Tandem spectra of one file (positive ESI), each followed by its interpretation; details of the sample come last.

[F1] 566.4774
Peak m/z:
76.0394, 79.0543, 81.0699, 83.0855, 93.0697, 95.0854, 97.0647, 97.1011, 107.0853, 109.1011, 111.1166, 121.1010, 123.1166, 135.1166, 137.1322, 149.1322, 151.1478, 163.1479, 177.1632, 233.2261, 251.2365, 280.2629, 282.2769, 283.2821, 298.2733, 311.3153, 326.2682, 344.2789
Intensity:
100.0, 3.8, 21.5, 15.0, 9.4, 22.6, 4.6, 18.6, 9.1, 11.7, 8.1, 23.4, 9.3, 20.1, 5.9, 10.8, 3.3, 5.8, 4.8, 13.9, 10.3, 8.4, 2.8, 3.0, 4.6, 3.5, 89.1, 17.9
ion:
C2H6NO2+, -, C6H9+, C6H11+, C7H9+, C7H11+, C6H9O+, C7H13+, C8H11+, C8H13+, C8H15+, -, C9H15+, C10H15+, C10H17+, C11H17+, -, C12H19+, C13H21+, C17H29+, C17H31O+, C18H34NO+, -, -, C18H36NO2+, -, C19H36NO3+, C19H38NO4+
Call: Ion formula C34H64NO5+; adduct and structure open. Likely class: Carboxylic acids and derivatives. Estimated probability 1.00. Observed at 12.1 min.

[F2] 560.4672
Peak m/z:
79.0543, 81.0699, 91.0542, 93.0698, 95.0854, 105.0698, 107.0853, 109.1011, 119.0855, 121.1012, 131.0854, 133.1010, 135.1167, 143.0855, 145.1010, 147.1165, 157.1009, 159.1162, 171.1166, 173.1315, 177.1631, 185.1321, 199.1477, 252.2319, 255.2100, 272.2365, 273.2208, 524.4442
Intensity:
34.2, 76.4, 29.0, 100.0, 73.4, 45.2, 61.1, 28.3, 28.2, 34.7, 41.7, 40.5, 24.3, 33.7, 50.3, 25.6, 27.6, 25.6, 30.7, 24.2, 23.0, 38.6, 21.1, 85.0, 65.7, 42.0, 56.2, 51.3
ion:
C6H7+, C6H9+, C7H7+, C7H9+, C7H11+, C8H9+, C8H11+, C8H13+, C9H11+, -, C10H11+, -, C10H15+, C11H11+, -, C11H15+, C12H13+, -, C13H15+, C13H17+, C13H21+, C14H17+, C15H19+, C16H30NO+, C19H27+, C19H30N+, C19H29O+, C35H58NO2+
Call: Ion formula probably C35H62NO4+. Estimated probability 0.79. Observed at 12.4 min.

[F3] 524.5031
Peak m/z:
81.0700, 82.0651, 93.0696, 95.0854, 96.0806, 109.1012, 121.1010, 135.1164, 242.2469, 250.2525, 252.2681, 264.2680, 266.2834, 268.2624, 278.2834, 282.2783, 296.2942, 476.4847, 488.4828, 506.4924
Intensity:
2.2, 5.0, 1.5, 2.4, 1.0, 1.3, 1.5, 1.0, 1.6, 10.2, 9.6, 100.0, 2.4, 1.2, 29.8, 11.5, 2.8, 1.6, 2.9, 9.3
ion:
-, C5H8N+, -, -, -, -, -, -, -, C17H32N+, C17H34N+, C18H34N+, -, -, C19H36N+, C18H36NO+, -, -, -, C33H64NO2+
Call: Level 3: Cer 18:1;O2/15:0 | C33H65NO3 | [M+H]+. Observed at 12.9 min.

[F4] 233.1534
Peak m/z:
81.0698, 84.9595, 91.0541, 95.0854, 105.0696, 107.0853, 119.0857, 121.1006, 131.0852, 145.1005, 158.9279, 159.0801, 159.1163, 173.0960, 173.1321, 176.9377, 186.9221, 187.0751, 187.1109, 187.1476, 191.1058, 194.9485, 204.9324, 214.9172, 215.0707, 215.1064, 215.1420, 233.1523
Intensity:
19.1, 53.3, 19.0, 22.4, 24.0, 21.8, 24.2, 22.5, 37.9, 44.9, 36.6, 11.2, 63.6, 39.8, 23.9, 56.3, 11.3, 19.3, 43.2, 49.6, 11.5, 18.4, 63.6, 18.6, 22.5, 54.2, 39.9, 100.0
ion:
C6H9+, -, C7H7+, C7H11+, C8H9+, C8H11+, C9H11+, -, C10H11+, -, -, C11H11O+, -, C12H13O+, C13H17+, -, -, -, C13H15O+, C14H19+, C12H15O2+, -, -, -, -, -, C15H19O+, precursor
Call: Ion formula C15H21O2+; adduct and structure open. Estimated probability 1.00. Observed at 14.1 min.
Possible structures for C15H20O2 [M+H]+ (probability): C=C1C(=O)OC2CC3(C)CCCC(=C)C3CC12: 49% | other: 51%
